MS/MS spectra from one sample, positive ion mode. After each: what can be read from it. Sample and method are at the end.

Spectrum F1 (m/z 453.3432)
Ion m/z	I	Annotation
100.1119	0.332	C6H14N+
128.0706	0.041	C6H10NO2+
139.0867	0.037	C7H11N2O+
182.1539	0.076	C11H20NO+
209.1648	0.850	C12H21N2O+
210.1490	0.833	C12H20NO2+
211.1522	0.080
220.1334	0.030
226.1914	0.312	C12H24N3O+
227.1754	0.096	C12H23N2O2+
227.1946	0.028
228.1595	0.085	C12H22NO3+
308.2691	0.043	C18H34N3O+ (C6H11NO3 lost)
326.2801	0.317	C18H36N3O2+ (C6H9NO2 lost)
327.2843	0.065
335.2444	0.058	C18H31N4O2+ (C6H14O2 lost)
336.2278	0.375	C18H30N3O3+ (C6H15NO lost)
337.2334	0.047
417.3222	0.043	C24H41N4O2+ (2 H2O lost)
435.3329	0.465	C24H43N4O3+ (H2O lost)
436.3358	0.100
453.3434	1.000	precursor
Assignment: The ion is C24H45N4O4+. Class: Lactams. Estimated probability 1.00. RT 6.8 min.

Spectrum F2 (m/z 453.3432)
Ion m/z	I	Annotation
100.1119	0.337	C6H14N+
128.0705	0.050	C6H10NO2+
139.0865	0.036	C7H11N2O+
182.1541	0.088	C11H20NO+
209.1650	0.849	C12H21N2O+
210.1492	0.855	C12H20NO2+
211.1525	0.077
226.1915	0.296	C12H24N3O+
227.1753	0.079	C12H23N2O2+
228.1593	0.085	C12H22NO3+
308.2698	0.039	C18H34N3O+ (C6H11NO3 lost)
326.2804	0.315	C18H36N3O2+ (C6H9NO2 lost)
327.2857	0.051
335.2442	0.068	C18H31N4O2+ (C6H14O2 lost)
336.2280	0.382	C18H30N3O3+ (C6H15NO lost)
337.2331	0.051
417.3221	0.045	C24H41N4O2+ (2 H2O lost)
435.3332	0.459	C24H43N4O3+ (H2O lost)
436.3362	0.105
453.3438	1.000	precursor
Assignment: The ion is C24H45N4O4+. Class: Lactams. Estimated probability 1.00. RT 6.8 min.

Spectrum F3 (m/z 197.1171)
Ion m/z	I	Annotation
93.0698	0.043	C7H9+ (C4H8O3 lost)
107.0855	0.195	C8H11+ (C3H6O3 lost)
133.1013	0.222	C10H13+ (CH2O2 + H2O lost)
135.1169	0.404	C10H15+ (CH2O3 lost)
137.0961	0.037	C9H13O+ (C2H4O2 lost)
151.1118	0.044	C10H15O+ (CH2O2 lost)
161.0963	0.242	C11H13O+ (2 H2O lost)
179.1068	1.000	C11H15O2+ (H2O lost)
197.1176	0.730	precursor
Assignment: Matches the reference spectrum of Loliolide. Formula C11H16O3, ion [M+H]+, structure CC1(C)CC(O)CC2(C)OC(=O)C=C12. Belongs to Organoheterocyclic compounds > Benzofurans. RT 6.8 min.

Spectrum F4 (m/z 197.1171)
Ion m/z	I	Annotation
93.0697	0.048	C7H9+ (C4H8O3 lost)
107.0854	0.210	C8H11+ (C3H6O3 lost)
133.1013	0.226	C10H13+ (CH2O2 + H2O lost)
135.1169	0.407	C10H15+ (CH2O3 lost)
137.0961	0.053	C9H13O+ (C2H4O2 lost)
151.1119	0.048	C10H15O+ (CH2O2 lost)
161.0962	0.241	C11H13O+ (2 H2O lost)
179.1068	1.000	C11H15O2+ (H2O lost)
197.1176	0.759	precursor
Assignment: Putatively Loliolide (C11H16O3, [M+H]+): CC1(C)CC(O)CC2(C)OC(=O)C=C12. Class: Benzofurans. RT 6.9 min.

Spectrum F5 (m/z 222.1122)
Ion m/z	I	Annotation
69.0698	0.057	C5H9+ (C7H7NO3 lost)
74.0964	0.062	C4H12N+ (C8H4O3 lost)
134.0965	0.080	C9H12N+ (C3H4O3 lost)
148.0393	0.706	C8H6NO2+ (C4H10O lost)
148.0758	0.079	C9H10NO+ (C3H6O2 lost)
149.0233	0.975	C8H5O3+ (C4H11N lost)
162.0548	0.101	C9H8NO2+ (C3H8O lost)
162.0907	0.234	C10H12NO+ (C2H4O2 lost)
176.0706	0.070	C10H10NO2+ (C2H6O lost)
190.0323	0.157
190.0497	0.059
190.0862	0.067	C11H12NO2+ (CH4O lost)
194.0818	0.117	C10H12NO3+ (C2H4 lost)
194.1179	0.067	C11H16NO2+ (CO lost)
198.0454	0.055
204.1017	0.737	C12H14NO2+ (H2O lost)
222.1138	1.000	precursor
Assignment: Ion C12H16NO3+, likely [M+H]+ of C12H15NO3; structure open. Class: Benzene and substituted derivatives. Estimated probability 0.96. RT 6.9 min.
Chance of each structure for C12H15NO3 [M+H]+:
  2-(butylcarbamoyl)benzoic acid, CCCCNC(=O)c1ccccc1C(=O)O 0.12
  2-(2-methylpropylcarbamoyl)benzoic acid, CC(C)CNC(=O)c1ccccc1C(=O)O 0.09
  not listed 0.79

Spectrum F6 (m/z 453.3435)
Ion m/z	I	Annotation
100.1120	0.325	C6H14N+
128.0707	0.033	C6H10NO2+
139.0870	0.028
182.1543	0.072	C11H20NO+
209.1651	0.768	C12H21N2O+
210.1492	0.804	C12H20NO2+
211.1526	0.058
226.1916	0.271	C12H24N3O+
227.1746	0.073	C12H23N2O2+
227.1942	0.026
228.1600	0.079	C12H22NO3+
308.2683	0.030
326.2805	0.297	C18H36N3O2+ (C6H9NO2 lost)
327.2845	0.047
335.2442	0.062	C18H31N4O2+ (C6H14O2 lost)
336.2283	0.386	C18H30N3O3+ (C6H15NO lost)
337.2343	0.046
417.3229	0.031
435.3333	0.452	C24H43N4O3+ (H2O lost)
436.3366	0.089
453.3440	1.000	precursor
Assignment: The ion is C24H45N4O4+. Class: Lactams. Estimated probability 1.00. RT 6.9 min.

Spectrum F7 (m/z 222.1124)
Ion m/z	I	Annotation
69.0693	0.063	C5H9+ (C7H7NO3 lost)
74.0961	0.070	C4H12N+ (C8H4O3 lost)
134.0958	0.089	C9H12N+ (C3H4O3 lost)
138.0908	0.046	C8H12NO+ (C4H4O2 lost)
143.0720	0.051
148.0394	0.785	C8H6NO2+ (C4H10O lost)
148.0751	0.074	C9H10NO+ (C3H6O2 lost)
149.0234	1.000	C8H5O3+ (C4H11N lost)
162.0548	0.128	C9H8NO2+ (C3H8O lost)
162.0910	0.212	C10H12NO+ (C2H4O2 lost)
176.1055	0.126
180.0647	0.070	C9H10NO3+ (C3H6 lost)
190.0313	0.112
190.0493	0.061
190.0851	0.061
194.0835	0.102
194.1165	0.043	C11H16NO2+ (CO lost)
198.0445	0.056
204.0649	0.062
204.1017	0.830	C12H14NO2+ (H2O lost)
216.0528	0.047
222.1126	0.778	precursor
Assignment: Ion C12H16NO3+, likely [M+H]+ of C12H15NO3; structure open. Class: Benzene and substituted derivatives. Estimated probability 0.96. RT 6.9 min.
Chance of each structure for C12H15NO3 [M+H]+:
  2-(butylcarbamoyl)benzoic acid, CCCCNC(=O)c1ccccc1C(=O)O 0.12
  2-(2-methylpropylcarbamoyl)benzoic acid, CC(C)CNC(=O)c1ccccc1C(=O)O 0.09
  not listed 0.79

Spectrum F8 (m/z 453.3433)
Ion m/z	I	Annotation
100.1119	0.308	C6H14N+
128.0705	0.034	C6H10NO2+
139.0867	0.030
182.1541	0.076	C11H20NO+
209.1648	0.788	C12H21N2O+
210.1490	0.763	C12H20NO2+
211.1521	0.076
218.9571	0.027
226.1913	0.250	C12H24N3O+
227.1743	0.073	C12H23N2O2+
228.1594	0.073	C12H22NO3+
308.2689	0.036	C18H34N3O+ (C6H11NO3 lost)
326.2802	0.308	C18H36N3O2+ (C6H9NO2 lost)
327.2840	0.055
335.2439	0.059	C18H31N4O2+ (C6H14O2 lost)
336.2278	0.349	C18H30N3O3+ (C6H15NO lost)
337.2334	0.050
343.3073	0.027
417.3215	0.036	C24H41N4O2+ (2 H2O lost)
435.3328	0.433	C24H43N4O3+ (H2O lost)
436.3360	0.092
453.3436	1.000	precursor
Assignment: The ion is C24H45N4O4+. Class: Lactams. Estimated probability 1.00. RT 6.9 min.

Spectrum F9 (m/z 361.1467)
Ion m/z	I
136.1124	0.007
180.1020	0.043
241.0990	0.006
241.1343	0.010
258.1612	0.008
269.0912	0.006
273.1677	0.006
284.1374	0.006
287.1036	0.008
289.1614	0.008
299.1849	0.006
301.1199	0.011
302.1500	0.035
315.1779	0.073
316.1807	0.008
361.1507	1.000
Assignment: No annotation. RT 7.0 min.

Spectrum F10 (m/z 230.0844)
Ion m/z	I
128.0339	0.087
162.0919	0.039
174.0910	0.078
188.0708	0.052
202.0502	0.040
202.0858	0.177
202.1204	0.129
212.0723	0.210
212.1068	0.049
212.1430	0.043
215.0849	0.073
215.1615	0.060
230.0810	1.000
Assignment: Unassigned. RT 7.0 min.

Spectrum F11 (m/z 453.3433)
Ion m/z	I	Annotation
100.1119	0.360	C6H14N+
128.0705	0.039	C6H10NO2+
139.0866	0.035
182.1541	0.067	C11H20NO+
209.1649	0.872	C12H21N2O+
210.1491	0.910	C12H20NO2+
211.1523	0.081
226.1915	0.295	C12H24N3O+
227.1757	0.074	C12H23N2O2+
228.1596	0.088	C12H22NO3+
308.2690	0.033
326.2803	0.355	C18H36N3O2+ (C6H9NO2 lost)
327.2842	0.057
335.2444	0.068	C18H31N4O2+ (C6H14O2 lost)
336.2280	0.371	C18H30N3O3+ (C6H15NO lost)
337.2336	0.060
343.3066	0.028
417.3225	0.041	C24H41N4O2+ (2 H2O lost)
435.2845	0.033
435.3330	0.460	C24H43N4O3+ (H2O lost)
436.3366	0.098
453.3436	1.000	precursor
Assignment: The ion is C24H45N4O4+. Class: Lactams. Estimated probability 1.00. RT 7.1 min.

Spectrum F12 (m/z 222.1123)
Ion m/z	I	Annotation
57.0697	0.040	C4H9+ (C8H7NO3 lost)
74.0963	0.053	C4H12N+ (C8H4O3 lost)
148.0394	0.721	C8H6NO2+ (C4H10O lost)
149.0234	1.000	C8H5O3+ (C4H11N lost)
190.0340	0.030
204.1019	0.743	C12H14NO2+ (H2O lost)
222.1129	0.170	precursor
Assignment: Ion C12H16NO3+, likely [M+H]+ of C12H15NO3; structure open. Class: Benzene and substituted derivatives. Estimated probability 1.00. RT 7.1 min.
Chance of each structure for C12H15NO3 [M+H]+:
  2-(butylcarbamoyl)benzoic acid, CCCCNC(=O)c1ccccc1C(=O)O 0.12
  2-(2-methylpropylcarbamoyl)benzoic acid, CC(C)CNC(=O)c1ccccc1C(=O)O 0.09
  not listed 0.79

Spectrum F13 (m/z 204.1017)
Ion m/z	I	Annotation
57.0697	0.052	C4H9+ (C8H5NO2 lost)
130.0288	0.097
148.0394	1.000	C8H6NO2+ (C4H8 lost)
176.1068	0.070	C11H14NO+ (CO lost)
204.1024	0.580	precursor
Assignment: The ion is C12H14NO2+. Estimated probability 1.00. RT 7.1 min.

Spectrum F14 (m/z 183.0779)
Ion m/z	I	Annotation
98.9840	1.000	H4O4P+ (C6H12 lost)
116.9947	0.067
127.0155	0.517	C2H8O4P+ (C4H8 lost)
155.0469	0.161	C4H12O4P+ (C2H4 lost)
183.0800	0.063	precursor
Assignment: Triethyl phosphate, CCOP(=O)(OCC)OCC; C6H15O4P, [M+H]+. No standard was run. Class: Organic phosphoric acids and derivatives. Estimated probability 0.98. RT 7.1 min.
Chance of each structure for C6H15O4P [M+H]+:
  Triethyl phosphate, CCOP(=O)(OCC)OCC 0.98
  not listed 0.02

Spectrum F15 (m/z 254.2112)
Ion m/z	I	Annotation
69.0697	0.547	C5H9+ (C10H19NO2 lost)
86.0599	0.033
98.0599	0.045	C5H8NO+ (C10H20O lost)
101.0596	0.881	C5H9O2+ (C10H19N lost)
116.0706	0.065	C5H10NO2+ (C10H18 lost)
118.0862	1.000	C5H12NO2+ (C10H16 lost)
126.0912	0.031
130.0863	0.108	C6H12NO2+ (C9H16 lost)
162.0913	0.051
176.1072	0.063
184.1333	0.173	C10H18NO2+ (C5H10 lost)
186.1489	0.458	C10H20NO2+ (C5H8 lost)
204.1018	0.115
222.1121	0.039
236.1281	0.425
254.2110	0.348	precursor
Assignment: The ion is C15H28NO2+. Estimated probability 1.00. RT 7.2 min.

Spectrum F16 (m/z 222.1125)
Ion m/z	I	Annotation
57.0697	0.040	C4H9+ (C8H7NO3 lost)
69.0697	0.048	C5H9+ (C7H7NO3 lost)
74.0962	0.065	C4H12N+ (C8H4O3 lost)
130.0287	0.033
148.0393	0.753	C8H6NO2+ (C4H10O lost)
149.0233	1.000	C8H5O3+ (C4H11N lost)
162.0910	0.039
176.1062	0.043	C11H14NO+ (CH2O2 lost)
190.0321	0.031
204.1018	0.729	C12H14NO2+ (H2O lost)
204.1369	0.051
222.1131	0.201	precursor
Assignment: Ion C12H16NO3+, likely [M+H]+ of C12H15NO3; structure open. Class: Benzene and substituted derivatives. Estimated probability 1.00. RT 7.2 min.
Chance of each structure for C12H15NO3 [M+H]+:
  2-(butylcarbamoyl)benzoic acid, CCCCNC(=O)c1ccccc1C(=O)O 0.12
  2-(2-methylpropylcarbamoyl)benzoic acid, CC(C)CNC(=O)c1ccccc1C(=O)O 0.09
  not listed 0.79

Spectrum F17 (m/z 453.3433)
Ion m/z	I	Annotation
100.1118	0.356	C6H14N+
128.0705	0.045	C6H10NO2+
139.0866	0.033
182.1537	0.089	C11H20NO+
209.1647	0.937	C12H21N2O+
210.1489	0.944	C12H20NO2+
211.1521	0.095
226.1913	0.302	C12H24N3O+
227.1759	0.097	C12H23N2O2+
227.1954	0.035
228.1592	0.094	C12H22NO3+
308.2688	0.032
326.2800	0.341	C18H36N3O2+ (C6H9NO2 lost)
327.2832	0.053
335.2434	0.060	C18H31N4O2+ (C6H14O2 lost)
336.2277	0.392	C18H30N3O3+ (C6H15NO lost)
337.2329	0.069
417.3225	0.039	C24H41N4O2+ (2 H2O lost)
435.2836	0.033
435.3326	0.467	C24H43N4O3+ (H2O lost)
436.3355	0.109
453.3433	1.000	precursor
Assignment: The ion is C24H45N4O4+. Class: Lactams. Estimated probability 1.00. RT 7.2 min.

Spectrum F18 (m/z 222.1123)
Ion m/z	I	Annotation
57.0693	0.060	C4H9+ (C8H7NO3 lost)
69.0695	0.160	C5H9+ (C7H7NO3 lost)
134.0966	0.109	C9H12N+ (C3H4O3 lost)
148.0393	0.482	C8H6NO2+ (C4H10O lost)
148.0756	0.099	C9H10NO+ (C3H6O2 lost)
149.0235	0.666	C8H5O3+ (C4H11N lost)
154.1589	0.085
162.0545	0.082	C9H8NO2+ (C3H8O lost)
162.0908	0.322	C10H12NO+ (C2H4O2 lost)
176.0704	0.069	C10H10NO2+ (C2H6O lost)
176.1058	0.242
180.1020	0.057	C10H14NO2+ (C2H2O lost)
190.0323	0.200
190.0857	0.079	C11H12NO2+ (CH4O lost)
194.0813	0.106	C10H12NO3+ (C2H4 lost)
194.1177	0.065	C11H16NO2+ (CO lost)
198.0457	0.076
204.1017	0.631	C12H14NO2+ (H2O lost)
204.1382	0.479
212.0566	0.066
216.0522	0.091
222.1135	1.000	precursor
Assignment: Ion C12H16NO3+, likely [M+H]+ of C12H15NO3; structure open. Estimated probability 0.85. RT 7.2 min.

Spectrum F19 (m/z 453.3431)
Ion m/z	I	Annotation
100.1118	0.200	C6H14N+
114.0906	0.091	C6H12NO+
122.0709	0.117	C6H8N3+
123.0792	0.098	C6H9N3+•
127.0317	0.111
128.0396	0.107
131.1174	0.072	C6H15N2O+
169.0661	0.070
170.0739	0.093
209.1648	0.704	C12H21N2O+
210.1487	0.544	C12H20NO2+
218.9564	0.079
225.0563	0.066
226.1913	0.262	C12H24N3O+
227.1745	0.078	C12H23N2O2+
228.1589	0.117	C12H22NO3+
281.1487	0.182	C14H21N2O4+ (C10H24N2 lost)
322.2499	0.115	C20H34O3+•
326.2797	0.264	C18H36N3O2+ (C6H9NO2 lost)
336.2280	0.289	C18H30N3O3+ (C6H15NO lost)
435.3329	0.452	C24H43N4O3+ (H2O lost)
453.3431	1.000	precursor
Assignment: The ion is C24H45N4O4+. Class: Lactams. Estimated probability 1.00. RT 7.3 min.

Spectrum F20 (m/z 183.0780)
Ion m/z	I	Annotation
98.9840	1.000	H4O4P+ (C6H12 lost)
116.9947	0.063
127.0154	0.482	C2H8O4P+ (C4H8 lost)
155.0469	0.146	C4H12O4P+ (C2H4 lost)
183.0794	0.031	precursor
Assignment: Triethyl phosphate, CCOP(=O)(OCC)OCC; C6H15O4P, [M+H]+. No standard was run. Class: Organic phosphoric acids and derivatives. Estimated probability 0.98. RT 7.3 min.
Chance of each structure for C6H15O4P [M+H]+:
  Triethyl phosphate, CCOP(=O)(OCC)OCC 0.98
  not listed 0.02

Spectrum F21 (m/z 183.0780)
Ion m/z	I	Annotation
98.9840	1.000	H4O4P+ (C6H12 lost)
116.9947	0.056
127.0155	0.469	C2H8O4P+ (C4H8 lost)
155.0469	0.145	C4H12O4P+ (C2H4 lost)
Assignment: Triethyl phosphate, CCOP(=O)(OCC)OCC; C6H15O4P, [M+H]+. No standard was run. Class: Organic phosphoric acids and derivatives. Estimated probability 0.98. RT 7.3 min.
Chance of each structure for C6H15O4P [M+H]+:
  Triethyl phosphate, CCOP(=O)(OCC)OCC 0.98
  not listed 0.02

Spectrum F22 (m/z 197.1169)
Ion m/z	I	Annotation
71.0126	0.051
93.0697	0.059	C7H9+ (C4H8O3 lost)
107.0855	0.211	C8H11+ (C3H6O3 lost)
109.0647	0.052	C7H9O+ (C4H8O2 lost)
109.1011	0.082	C8H13+ (C3H4O3 lost)
119.0854	0.046	C9H11+ (C2H6O3 lost)
123.0801	0.045	C8H11O+ (C3H6O2 lost)
133.1013	0.235	C10H13+ (CH2O2 + H2O lost)
135.1169	0.380	C10H15+ (CH2O3 lost)
137.0598	0.105	C8H9O2+ (C3H8O lost)
137.0963	0.137	C9H13O+ (C2H4O2 lost)
151.0758	0.044	C9H11O2+ (C2H6O lost)
151.1121	0.093	C10H15O+ (CH2O2 lost)
155.1068	0.196
161.0962	0.245	C11H13O+ (2 H2O lost)
169.0644	0.044
169.1012	0.063
179.1068	1.000	C11H15O2+ (H2O lost)
185.0389	0.083
187.0544	0.115
191.0493	0.090
197.1205	0.703
Assignment: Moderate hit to Loliolide, CC1(C)CC(O)CC2(C)OC(=O)C=C12; C11H16O3 as [M+H]+. The formula is firmer than the structure. Belongs to Organoheterocyclic compounds > Benzofurans. RT 7.3 min.

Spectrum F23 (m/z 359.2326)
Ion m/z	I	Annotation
85.0394	0.076	C3H5N2O+
97.0394	0.068	C4H5N2O+
107.0853	0.172	C8H11+
121.1008	0.059	C9H13+
122.0964	0.156	C8H12N+
125.0709	0.069	C6H9N2O+
133.1011	0.266	C10H13+
135.0804	0.264	C9H11O+
146.0965	0.092	C10H12N+
149.0961	0.357	C10H13O+
160.1123	0.096	C11H14N+ (C10H17NO3 lost)
161.0962	0.244	C11H13O+ (C10H18N2O2 lost)
164.1070	0.278	C10H14NO+ (C11H17NO2 lost)
176.1069	0.243	C11H14NO+ (C10H17NO2 lost)
178.1228	0.118	C11H16NO+ (C10H15NO2 lost)
188.1069	0.091	C12H14NO+ (C9H17NO2 lost)
196.1330	0.123	C11H18NO2+ (C10H13NO lost)
205.1335	1.000	C12H17N2O+ (C9H14O2 lost)
233.1285	0.058	C13H17N2O2+ (C8H14O lost)
251.1388	0.057	C13H19N2O3+ (C8H12 lost)
273.0945	0.178
359.2320	0.413	precursor
Assignment: The ion is C21H31N2O3+. Estimated probability 0.93. RT 7.3 min.

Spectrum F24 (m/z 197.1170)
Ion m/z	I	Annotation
71.0127	0.061
93.0697	0.063	C7H9+ (C4H8O3 lost)
107.0854	0.229	C8H11+ (C3H6O3 lost)
109.0647	0.050	C7H9O+ (C4H8O2 lost)
109.1009	0.075	C8H13+ (C3H4O3 lost)
123.0805	0.050	C8H11O+ (C3H6O2 lost)
133.1012	0.252	C10H13+ (CH2O2 + H2O lost)
135.1168	0.386	C10H15+ (CH2O3 lost)
137.0595	0.091	C8H9O2+ (C3H8O lost)
137.0960	0.150	C9H13O+ (C2H4O2 lost)
151.0759	0.041	C9H11O2+ (C2H6O lost)
151.1115	0.086	C10H15O+ (CH2O2 lost)
155.1066	0.184
161.0961	0.264	C11H13O+ (2 H2O lost)
169.0652	0.043
169.1009	0.076
179.1067	1.000	C11H15O2+ (H2O lost)
182.1088	0.039
185.0387	0.066
187.0544	0.117
191.0493	0.081
197.1167	0.644	precursor
Assignment: C11H16O3, [M+H]+: Loliolide or an isomer (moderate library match). CC12CC(O)CC(C)(C)C1=CC(=O)O2. (Organoheterocyclic compounds > Benzofurans). RT 7.3 min.

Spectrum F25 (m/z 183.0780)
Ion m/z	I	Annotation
98.9840	1.000	H4O4P+ (C6H12 lost)
116.9947	0.058
127.0155	0.469	C2H8O4P+ (C4H8 lost)
155.0470	0.142	C4H12O4P+ (C2H4 lost)
183.0797	0.033	precursor
Assignment: Triethyl phosphate, CCOP(=O)(OCC)OCC; C6H15O4P, [M+H]+. No standard was run. Class: Organic phosphoric acids and derivatives. Estimated probability 0.98. RT 7.4 min.
Chance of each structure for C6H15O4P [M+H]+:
  Triethyl phosphate, CCOP(=O)(OCC)OCC 0.98
  not listed 0.02

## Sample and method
Source given for the study: environmental samples
Acquired on: Q Exactive
Preparation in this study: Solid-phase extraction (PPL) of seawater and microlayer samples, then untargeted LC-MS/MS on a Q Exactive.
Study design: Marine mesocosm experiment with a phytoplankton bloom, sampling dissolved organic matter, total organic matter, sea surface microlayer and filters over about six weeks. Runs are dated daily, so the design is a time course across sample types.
Extract: solid-phase extraction (PPL)
Setting: seaspray mesocosm
Material: total organic matter
Project: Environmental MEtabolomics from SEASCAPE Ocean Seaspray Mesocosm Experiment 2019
